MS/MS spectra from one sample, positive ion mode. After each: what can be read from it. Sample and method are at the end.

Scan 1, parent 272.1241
HIGH (25-100%):
70.0658 [C4H8N+], 171.0763 [C7H11N2O3+], 272.1235 [C11H18N3O5+ (precursor)], 84.0813 [C5H10N+], 56.0502 [C3H6N+], 166.0865 [C9H12NO2+], 255.0969, 175.1188, 130.0977 [C5H12N3O+], 116.0710 [C5H10NO2+], 158.0922 [C6H12N3O2+], 153.0655 [C7H9N2O2+]
MID (5-25%):
244.1023, 86.0969 [C5H12N+], 176.0405, 110.0718 [C5H8N3+], 112.0872 [C5H10N3+], 60.0564
Which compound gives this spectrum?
Ion formula C11H18N3O5+; adduct and structure open. (p = 0.98). Retention time: 22 s.

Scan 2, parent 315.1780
HIGH (25-100%):
70.0658 [C4H8N+], 272.1715 [C11H22N5O3+ (HNCO lost)], 315.1770 [C12H23N6O4+ (precursor)], 116.0709 [C5H10NO2+], 298.1513 [C12H20N5O4+ (NH3 lost)], 175.1187 [C6H15N4O2+], 84.0813 [C5H10N+], 218.1249 [C7H16N5O3+ (C5H7NO lost)]
MID (5-25%):
112.0873 [C5H10N3+], 183.0882 [C7H11N4O2+], 115.0869 [C5H11N2O+], 239.1026, 200.1144 [C7H14N5O2+], 177.0244, 226.0686, 255.1442, 193.0021, 158.0929 [C6H12N3O2+]
Best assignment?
C12H23N6O4+; most likely C12H22N6O4 as [M+H]+. No structure assigned. Class: Polypeptides. (p = 0.97). Retention time: 24 s.

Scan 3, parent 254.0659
HIGH (25-100%):
254.0652 [C11H12NO6+ (precursor)], 208.0605 [C10H10NO4+ (CH2O2 lost)], 118.0654 [C8H8N+]
MID (5-25%):
161.0709, 207.0764, 195.1130, 162.0548 [C9H8NO2+ (C2H4O4 lost)], 172.0394 [C10H6NO2+ (CH6O4 lost)], 123.0918, 209.1283, 139.0501, 136.0754 [C8H10NO+], 182.0817 [C9H12NO3+ (C2O3 lost)], 194.0449 [C9H8NO4+ (C2H4O2 lost)], 150.0549 [C8H8NO2+], 144.0445 [C9H6NO+], 87.0446 [C4H7O2+], 101.0601 [C5H9O2+]
Annotation?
C11H12NO6+; most likely C11H11NO6 as [M+H]+. No structure assigned. (p = 0.84). Retention time: 25 s.

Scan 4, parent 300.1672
HIGH (25-100%):
300.1654 [C12H22N5O4+ (precursor)], 70.0658 [C4H8N+], 116.0707 [C5H10NO2+], 185.1036 [C7H13N4O2+], 255.1460 [C11H19N4O3+ (CH3NO lost)], 203.1136 [C7H15N4O3+ (C5H7NO lost)]
MID (5-25%):
84.0813 [C5H10N+], 143.0816 [C6H11N2O2+], 241.1183 [C11H17N2O4+ (CH5N3 lost)], 112.0870 [C5H10N3+], 115.0868 [C5H11N2O+], 158.0927 [C6H12N3O2+], 98.0604 [C5H8NO+], 72.0815 [C4H10N+], 86.0969 [C5H12N+], 114.0665 [C4H8N3O+], 110.0718 [C5H8N3+], 100.0760 [C5H10NO+]
Which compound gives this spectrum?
C12H22N5O4+; most likely C12H21N5O4 as [M+H]+. No structure assigned. (p = 0.95). Retention time: 26 s.
Candidates for C12H21N5O4 [M+H]+, with the chance of each: N=C(N)NCCCC(NC=O)C(=O)N1CCCC1C(=O)O (in silico) (0.15); none of these (0.85)

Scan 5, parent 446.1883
HIGH (25-100%):
272.1714 [C11H22N5O3+], 446.1873 [C17H28N5O9+ (precursor)], 70.0658 [C4H8N+], 116.0707 [C5H10NO2+], 175.1191 [C6H15N4O2+]
MID (5-25%):
86.0970 [C5H12N+], 84.0811 [C5H10N+], 129.1023 [C6H13N2O+], 213.1238 [C10H17N2O3+], 157.1082 [C6H13N4O+], 255.1433 [C10H23O7+], 72.0815 [C4H10N+], 234.1079 [C8H16N3O5+], 112.0867 [C5H10N3+], 147.1125 [C6H15N2O2+], 235.0475, 95.0612 [C5H7N2+], 60.0562
What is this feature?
C17H28N5O9+; most likely C17H27N5O9 as [M+H]+. No structure assigned. Class: Carboxylic acids and derivatives. (p = 0.92). Retention time: 28 s.

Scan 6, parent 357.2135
HIGH (25-100%):
70.0658 [C4H8N+], 169.0969 [C8H13N2O2+], 141.1021 [C7H13N2O+]
MID (5-25%):
240.1349 [C11H18N3O3+], 84.0813 [C5H10N+], 357.2130 [C16H29N4O5+ (precursor)], 143.0815 [C6H11N2O2+], 189.1229 [C8H17N2O3+], 72.0814 [C4H10N+], 86.0967 [C5H12N+], 118.0867 [C5H12NO2+], 150.0914 [C9H12NO+], 119.9081
Annotation?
C16H29N4O5+; most likely C16H28N4O5 as [M+H]+. No structure assigned. Class: Polypeptides. (p = 0.99). Retention time: 35 s.
Candidates for C16H28N4O5 [M+H]+, with the chance of each: CC(NC(=O)C(C)NC(=O)C1CCCN1)C(=O)NC(C(=O)O)C(C)C (in silico) (0.22); none of these (0.78)

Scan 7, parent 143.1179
HIGH (25-100%):
86.0969 [C5H12N+ (C2H3NO lost)]
MID (5-25%):
84.9602, 120.0238, 56.9655, 102.9706
Identity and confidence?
Ion formula C7H15N2O+; adduct and structure open. Class: Carboxylic acids and derivatives. (p = 0.95). Retention time: 35 s.

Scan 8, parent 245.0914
HIGH (25-100%):
172.0755 [C11H10NO+ (C2H3NO2 lost)]
MID (5-25%):
86.0971, 144.0812 [C10H10N+], 156.1019, 70.0659 [C4H8N+], 72.0814, 101.0599 [C5H9O2+], 186.1111, 182.0611 [C12H8NO+ (CH5NO2 lost)], 84.0447 [C4H6NO+], 121.0647 [C8H9O+], 198.1316, 55.0551 [C4H7+], 114.0666, 223.0611, 135.1182, 199.0856, 129.0702 [C10H9+]
What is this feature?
C13H13N2O3+; most likely C13H12N2O3 as [M+H]+. No structure assigned. (p = 0.93). Retention time: 40 s.
Candidates for C13H12N2O3 [M+H]+, with the chance of each: O=Cn1c2c(c3ccccc31)CC(C(=O)O)NC2 (0.23); O=C1Cc2[nH]c3ccccc3c2CC(C(=O)O)N1 (0.06); O=CC1NC(C(=O)O)Cc2c1[nH]c1ccccc21 (in silico) (0.05); O=C1C=C2C=CC=C3NC=C(CC(C(=O)O)N1)C23 (0.04); none of these (0.62)

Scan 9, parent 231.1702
HIGH (25-100%):
86.0969 [C5H12N+], 72.0814 [C4H10N+]
MID (5-25%):
231.1694 [C11H23N2O3+ (precursor)], 70.0658 [C4H8N+], 84.0812 [C5H10N+], 85.0401, 112.0759, 168.1384, 130.0863, 132.1023 [C6H14NO2+ (C5H9NO lost)]
LOW (0-5%):
192.9104, 135.0563
What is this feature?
Formula C11H22N2O3, ion [M+H]+. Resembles ValylIsoleucine (CCC(C)C(NC(=O)C(N)C(C)C)C(=O)O) but not peak for peak; possibly an isomer. Belongs to Carboxylic acids and derivatives. Retention time: 45 s.

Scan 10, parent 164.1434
HIGH (25-100%):
164.1431 [C11H18N+ (precursor)], 105.0701 [C8H9+ (C3H9N lost)], 136.0756
MID (5-25%):
141.9778, 119.0860 [C9H11+ (C2H7N lost)]
LOW (0-5%):
137.0954, 140.9828, 123.0437, 79.0547 [C6H7+ (C5H11N lost)], 97.9594, 72.9377
What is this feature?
Ion formula C11H18N+; adduct and structure open. Class: Benzene and substituted derivatives. (p = 0.98). Retention time: 59 s.

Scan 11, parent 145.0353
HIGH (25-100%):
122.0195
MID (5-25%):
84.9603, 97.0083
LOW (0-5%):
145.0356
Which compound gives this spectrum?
No annotation. Retention time: 93 s.

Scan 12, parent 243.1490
HIGH (25-100%):
121.0649 [C8H9O+]
MID (5-25%):
243.1488 [C15H19N2O+ (precursor)], 123.0921 [C7H11N2+], 200.8632, 164.0133, 231.7957, 142.9489, 51.9516
What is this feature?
C15H19N2O+; most likely C15H18N2O as [M+H]+. No structure assigned. (p = 0.92). Retention time: 97 s.
Candidates for C15H18N2O [M+H]+, with the chance of each: N-[(4-methoxyphenyl)methyl]-2-pyridin-4-ylethanamine, COc1ccc(CNCCc2ccncc2)cc1 (0.11); N-[(4-methoxyphenyl)methyl]-2-pyridin-2-ylethanamine, COc1ccc(CNCCc2ccccn2)cc1 (0.09); none of these (0.80)

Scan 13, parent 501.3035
HIGH (25-100%):
86.0969 [C5H12N+], 147.0763 [C5H11N2O3+], 260.1602 [C11H22N3O4+], 130.0504 [C5H8NO3+], 196.1439 [C10H18N3O+], 197.1283 [C10H17N2O2+], 214.1548 [C10H20N3O2+], 224.1395 [C11H18N3O2+], 242.1499 [C11H20N3O3+]
MID (5-25%):
355.2327, 483.2934 [C22H39N6O6+ (H2O lost)], 84.0451 [C4H6NO+], 243.1352, 101.0711 [C4H9N2O+], 169.1326, 99.8878, 129.0658 [C5H9N2O2+], 67.0353
Best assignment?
C22H41N6O7+; most likely C22H40N6O7 as [M+H]+. No structure assigned. Class: Polypeptides. (p = 0.98). Retention time: 136 s.
Candidates for C22H40N6O7 [M+H]+, with the chance of each: CC(C)CC(NC(=O)C(N)CCC(N)=O)C(=O)NC(CC(C)C)C(=O)NC(CCC(N)=O)C(=O)O (in silico) (0.11); CCC(C)C(NC(=O)C(N)CCC(N)=O)C(=O)NC(CC(C)C)C(=O)NC(CCC(N)=O)C(=O)O (in silico) (0.04); none of these (0.85)

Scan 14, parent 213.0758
HIGH (25-100%):
195.0652 [C10H11O4+ (H2O lost)]
MID (5-25%):
153.0545 [C8H9O3+ (C2H4O2 lost)], 135.0440 [C8H7O2+ (C2H6O3 lost)], 213.0756 [C10H13O5+ (precursor)], 167.0702 [C9H11O3+ (CH2O2 lost)], 125.0599 [C7H9O2+ (C3H4O3 lost)], 163.0388 [C9H7O3+ (CH6O2 lost)], 107.0492 [C7H7O+], 139.0755 [C8H11O2+ (C2H2O3 lost)], 196.0682
LOW (0-5%):
79.0546 [C6H7+], 70.0659
Annotation?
C10H13O5+; most likely C10H12O5 as [M+H]+. No structure assigned. (p = 0.97). Retention time: 159 s.

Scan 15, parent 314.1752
HIGH (25-100%):
314.1749 [C19H24NO3+ (precursor)], 107.0495 [C7H7O+]
MID (5-25%):
58.0659 [C3H8N+], 269.1170 [C17H17O3+ (C2H7N lost)], 143.0492 [C10H7O+]
LOW (0-5%):
145.0648 [C10H9O+], 175.0758 [C11H11O2+], 271.1321, 237.0906 [C16H13O2+ (C3H11NO lost)], 137.0601 [C8H9O2+], 121.0647 [C8H9O+], 209.0963 [C15H13O+], 86.0970 [C5H12N+], 269.1897, 194.1171 [C11H16NO2+], 211.1113 [C15H15O+], 270.1208, 151.0756 [C9H11O2+]
What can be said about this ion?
Lotusine, COc1cc2c(cc1O)CC[N+](C)(C)C2Cc1ccc(O)cc1 or a close isomer (C19H24NO3, [M]+). Class: Isoquinolines and derivatives. (p = 0.92). Retention time: 162 s.
Candidates, with the chance of each: Lotusine, COc1cc2c(cc1O)CC[N+](C)(C)C2Cc1ccc(O)cc1 as [M]+ (0.27); Magnocurarine, COc1cc2c(cc1O)C(Cc1ccc([O-])cc1)[N+](C)(C)CC2 as [M]+ (0.12); Oblongine, COc1ccc2c(c1O)C(Cc1ccc(O)cc1)[N+](C)(C)CC2 as [M]+ (0.08); none of these (0.53)

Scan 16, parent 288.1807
HIGH (25-100%):
128.0707 [C6H10NO2+], 156.0655 [C7H10NO3+], 174.0762 [C7H12NO4+]
MID (5-25%):
288.1795 [C14H26NO5+ (precursor)], 101.0602 [C5H9O2+], 126.0914 [C7H12NO+]
LOW (0-5%):
269.1905, 242.1739
Best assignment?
C14H26NO5+; most likely C14H25NO5 as [M+H]+. No structure assigned. Class: Carboxylic acids and derivatives. (p = 0.89). Retention time: 164 s.

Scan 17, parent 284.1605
HIGH (25-100%):
284.1604 [C13H22N3O4+ (precursor)], 170.1173 [C9H16NO2+], 192.1495 [C11H18N3+ (C2H4O4 lost)]
MID (5-25%):
152.1068 [C9H14NO+], 238.1551 [C12H20N3O2+ (CH2O2 lost)], 266.1486, 87.0559 [C3H7N2O+]
LOW (0-5%):
90.0556 [C3H8NO2+], 96.0450 [C5H6NO+], 113.0592 [C6H9O2+], 82.0293 [C4H4NO+], 114.0666 [C4H8N3O+], 238.1119, 267.1736, 255.8000, 146.0261
Which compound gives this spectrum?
Formula C13H21N3O4 ([M+H]+), rings plus double bonds: 5. No structure assigned. Retention time: 169 s.

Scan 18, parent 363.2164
HIGH (25-100%):
299.2003 [C20H27O2+ (CH2O2 + H2O lost)], 327.1959 [C21H27O3+ (2 H2O lost)], 281.1899 [C20H25O+ (CH6O4 lost)], 345.2074 [C21H29O4+ (H2O lost)], 363.2176 [C21H31O5+ (precursor)], 95.0861 [C7H11+], 81.0704 [C6H9+], 133.1013 [C10H13+], 194.0806, 147.1165 [C11H15+], 309.1840, 145.1013 [C11H13+], 119.0858 [C9H11+]
MID (5-25%):
163.1117 [C11H15O+], 187.1118 [C13H15O+], 159.1166 [C12H15+], 135.0806 [C9H11O+], 137.0963 [C9H13O+]
Best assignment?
C21H31O5+; most likely C21H30O5 as [M+H]+. No structure assigned. (p = 0.75). Retention time: 175 s.

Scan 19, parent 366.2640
HIGH (25-100%):
366.2642 [C21H36NO4+ (precursor)]
MID (5-25%):
348.2537 [C21H34NO3+ (H2O lost)], 330.2420, 312.2318 [C21H30NO+ (3 H2O lost)], 105.0701 [C8H9+], 244.1905 [C13H26NO3+], 91.0546 [C7H7+]
LOW (0-5%):
81.0704 [C6H9+], 260.2016 [C17H26NO+], 131.0858 [C10H11+], 94.0657 [C6H8N+], 117.0697 [C9H9+], 82.0657 [C5H8N+], 349.2560, 348.2169, 95.0860 [C7H11+], 330.2073, 107.0859 [C8H11+]
Which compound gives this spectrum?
C21H36NO4+; most likely C21H35NO4 as [M+H]+. No structure assigned. (p = 0.90). Retention time: 192 s.

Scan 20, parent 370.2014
HIGH (25-100%):
294.1247 [C19H18O3+•], 325.1431 [C20H21O4+ (C2H7N lost)], 58.0659 [C3H8N+], 310.1198 [C19H18O4+•], 370.1961
MID (5-25%):
295.0957, 279.1017, 295.1281, 159.1174 [C12H15+], 326.1485, 95.0858 [C7H11+], 351.2300, 81.0704 [C6H9+], 145.1012 [C11H13+], 311.1235, 143.0857 [C11H11+]
LOW (0-5%):
131.0854 [C10H11+], 197.1324 [C15H17+]
What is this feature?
Ion formula C22H28NO4+; adduct and structure open. Class: 6,6a-secoaporphines. (p = 1.00). Retention time: 205 s.
Candidates, with the chance of each: COc1cc2ccc3c(CCN(C)C)cc(OC)c(OC)c3c2cc1OC as [M+H]+ (0.07); N-Methylglaucine, COc1cc2c(cc1OC)-c1c(OC)c(OC)cc3c1C(C2)[N+](C)(C)CC3 as [M]+ (0.06); O,O'-Dimethylmagnoflorine, COc1ccc2c(c1OC)-c1c(OC)c(OC)cc3c1C(C2)[N+](C)(C)CC3 as [M]+ (0.04); none of these (0.83)

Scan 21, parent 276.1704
HIGH (25-100%):
232.1807 [C14H22N3+ (CO2 lost)], 95.0608 [C5H7N2+]
MID (5-25%):
150.1276 [C10H16N+], 138.1275 [C9H16N+], 259.1327, 231.1391, 162.1020 [C9H12N3+], 94.0656 [C6H8N+], 276.1675, 188.1432 [C13H18N+ (C2H4N2O2 lost)], 233.1842, 145.1012 [C11H13+], 179.0704, 229.1587
LOW (0-5%):
105.0700 [C8H9+], 93.0704 [C7H9+], 119.0855 [C9H11+], 217.1225 [C14H17O2+ (CH5N3 lost)]
Best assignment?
Ion formula C15H22N3O2+; adduct and structure open. (p = 0.95). Retention time: 206 s.
Candidates for C15H21N3O2 [M+H]+, with the chance of each: CCCCCc1cccn1C(Cc1cnc[nH]1)C(=O)O (in silico) (0.12); none of these (0.88)

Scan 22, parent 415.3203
HIGH (25-100%):
415.3253 [C27H43O3+ (precursor)], 397.3107 [C27H41O2+ (H2O lost)], 109.1014 [C8H13+], 145.1009 [C11H13+], 159.1165 [C12H15+], 107.0859 [C8H11+], 81.0705 [C6H9+], 147.1167 [C11H15+], 379.3002 [C27H39O+ (2 H2O lost)], 271.2055 [C19H27O+], 121.1013 [C9H13+]
MID (5-25%):
95.0860 [C7H11+], 173.1328 [C13H17+], 93.0704 [C7H9+], 133.1010 [C10H13+], 187.1479 [C14H19+], 253.1946 [C19H25+], 157.1012 [C12H13+]
What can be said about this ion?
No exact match. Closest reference: 7-Oxocholesterol, CC(C)CCCC(C)C1CCC2C3C(=O)C=C4CC(O)CCC4(C)C3CCC12C ([M+H]+ 401.3414), shifted by +13.9793 (+O -H2). So [M+H]+ of C27H42O3. The scaffold is a hypothesis. Retention time: 218 s.

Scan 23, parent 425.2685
HIGH (25-100%):
425.2696 [C27H37O4+ (precursor)], 379.2637 [C26H35O2+ (CH2O2 lost)], 113.0967 [C7H13O+], 105.0703 [C8H9+], 95.0859 [C7H11+], 81.0704 [C6H9+], 109.1014 [C8H13+]
MID (5-25%):
361.2520 [C26H33O+ (CH2O2 + H2O lost)], 267.1736, 157.1012 [C12H13+], 119.0858 [C9H11+], 107.0860 [C8H11+], 185.1319 [C14H17+], 93.0702 [C7H9+], 407.2540, 110.0717, 69.0707 [C5H9+], 156.0769
Which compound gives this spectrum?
Ion formula C27H37O4+; adduct and structure open. (p = 0.99). Retention time: 224 s.

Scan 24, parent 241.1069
HIGH (25-100%):
181.0859 [C10H13O3+ (C2H4O2 lost)]
MID (5-25%):
135.0804 [C9H11O+], 147.0804 [C10H11O+ (C2H6O4 lost)], 121.0648 [C8H9O+], 182.0898
Identity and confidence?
C12H17O5+; most likely C12H16O5 as [M+H]+. No structure assigned. (p = 0.91). Retention time: 226 s.

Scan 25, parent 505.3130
HIGH (25-100%):
505.3139 [C27H46NaO7+ (precursor)], 487.3026 [C27H44NaO6+ (H2O lost)]
MID (5-25%):
443.3134 [C26H44NaO4+ (CH2O3 lost)]
LOW (0-5%):
488.3083, 469.2905, 362.2330, 109.1015 [C8H13+], 444.3165, 121.1013 [C9H13+], 213.1610, 459.3113, 175.9791, 85.0646 [C5H9O+], 474.9732, 173.1333 [C13H17+], 95.0860 [C7H11+], 53.9295
What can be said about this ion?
Ion formula C27H46NaO7+; adduct and structure open. (p = 0.93). Retention time: 247 s.

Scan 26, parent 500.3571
HIGH (25-100%):
429.2998 [C27H41O4+ (H9NO3 lost)], 411.2895 [C27H39O3+ (H11NO4 lost)], 84.0813
MID (5-25%):
253.1947 [C19H25+], 159.1169 [C12H15+], 412.2935, 109.0763, 365.2835 [C26H37O+], 430.3034, 107.0858 [C8H11+], 161.1327 [C12H17+], 455.3120, 93.0704 [C7H9+], 211.1322 [C12H19O3+], 95.0861 [C7H11+], 145.1012 [C11H13+], 215.1027, 447.3069
Best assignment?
Ion formula C27H50NO7+; adduct and structure open. Class: Steroids and steroid derivatives. (p = 0.94). Retention time: 247 s.

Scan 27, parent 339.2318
HIGH (25-100%):
339.2311 [C23H31O2+ (precursor)], 257.1532 [C17H21O2+ (C6H10 lost)], 321.2209 [C23H29O+ (H2O lost)]
MID (5-25%):
239.1432 [C17H19O+], 214.0892, 229.1216, 271.1691 [C18H23O2+ (C5H8 lost)], 221.1325 [C17H17+], 171.1171 [C13H15+], 213.1274 [C15H17O+], 195.1169 [C15H15+], 283.1696 [C19H23O2+ (C4H8 lost)], 157.1013 [C12H13+], 231.1375 [C15H19O2+], 95.0860 [C7H11+], 107.0858 [C8H11+], 154.0682, 166.0864
What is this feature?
Tentative composition C23H31O2+. (p = 0.81). Retention time: 256 s.

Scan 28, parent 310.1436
HIGH (25-100%):
236.1068 [C16H14NO+ (C3H6O2 lost)], 219.0804 [C16H11O+ (C3H9NO2 lost)], 278.1172 [C18H16NO2+ (CH4O lost)], 251.1065 [C17H15O2+ (C2H5NO lost)]
MID (5-25%):
191.0854 [C15H11+], 218.0963 [C16H12N+ (C3H8O3 lost)], 310.1432 [C19H20NO3+ (precursor)], 237.1102, 220.0850
Identity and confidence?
Ion formula C19H20NO3+; adduct and structure open. (p = 1.00). Retention time: 265 s.

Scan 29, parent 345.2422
HIGH (25-100%):
327.2313 [C22H31O2+ (H2O lost)], 135.1168 [C10H15+], 107.0859 [C8H11+], 95.0860 [C7H11+], 253.1950, 149.1326 [C11H17+], 81.0705 [C6H9+], 121.1016 [C9H13+], 147.1168 [C11H15+], 109.1013 [C8H13+], 161.1324 [C12H17+]
MID (5-25%):
93.0704 [C7H9+], 249.1853, 235.1701, 163.1484 [C12H19+], 67.0550 [C5H7+], 159.1172 [C12H15+], 345.2420 [C22H33O3+ (precursor)]
What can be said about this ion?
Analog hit: ChenoDeoxyCholic acid | CC(CCC(=O)O)C1CCC2C3C(O)CC4CC(O)CCC4(C)C3CCC12C | [M+H-H2O]+ | delta -30.0470 | -C2H6. That gives C22H33O3+. The scaffold is a hypothesis. Retention time: 270 s.

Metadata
Organism or sample type: Rattus norvegicus
Mass spectrometer: Q Exactive
Study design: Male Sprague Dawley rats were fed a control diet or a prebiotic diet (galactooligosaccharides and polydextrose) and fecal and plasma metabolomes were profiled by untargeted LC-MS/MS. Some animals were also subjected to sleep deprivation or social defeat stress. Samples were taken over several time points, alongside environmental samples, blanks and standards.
This injection: strain: Sprague Dawley; material: feces; treatment: control diet; latitude and longitude as deposited: 42.06 N, 87.67 W; time: time point 2; extract: methanol-water methanol-water (1:1); method: C18 reverse phase, positive mode, Q Exactive
Title: ONR Primary - Stool and Plasma
Tags: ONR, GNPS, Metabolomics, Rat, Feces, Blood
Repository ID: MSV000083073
